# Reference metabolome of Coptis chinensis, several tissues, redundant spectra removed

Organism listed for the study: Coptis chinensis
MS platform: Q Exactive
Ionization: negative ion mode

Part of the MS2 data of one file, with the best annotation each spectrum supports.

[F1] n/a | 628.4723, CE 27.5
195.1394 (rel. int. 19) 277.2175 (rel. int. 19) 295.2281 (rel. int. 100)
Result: Not annotated.

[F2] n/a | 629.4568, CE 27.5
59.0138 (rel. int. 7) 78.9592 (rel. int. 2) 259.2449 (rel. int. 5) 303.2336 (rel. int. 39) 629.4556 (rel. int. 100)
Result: No confident match or formula.

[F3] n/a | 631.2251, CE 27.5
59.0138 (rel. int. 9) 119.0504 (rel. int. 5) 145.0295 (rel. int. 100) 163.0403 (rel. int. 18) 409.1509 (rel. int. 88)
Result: Ion formula C28H39O16-; adduct and structure open. Estimated probability 0.99.
Peak formulas, by exact mass: 409.1509 C20H25O9-; 163.0403 C9H7O3-; 145.0295 C9H5O2-; 119.0504 C8H7O-; 59.0138 C2H3O2-

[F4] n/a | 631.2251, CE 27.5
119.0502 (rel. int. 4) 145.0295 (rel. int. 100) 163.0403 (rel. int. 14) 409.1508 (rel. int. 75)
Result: Ion formula C28H39O16-; adduct and structure open. Estimated probability 0.99.
Peak formulas, by exact mass: 409.1508 C20H25O9-; 163.0403 C9H7O3-; 145.0295 C9H5O2-; 119.0502 C8H7O-

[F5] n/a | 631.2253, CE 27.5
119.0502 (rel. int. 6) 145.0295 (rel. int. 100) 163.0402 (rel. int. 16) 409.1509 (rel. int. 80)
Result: Ion formula C28H39O16-; adduct and structure open. Estimated probability 0.99.
Peak formulas, by exact mass: 409.1509 C20H25O9-; 163.0402 C9H7O3-; 145.0295 C9H5O2-; 119.0502 C8H7O-
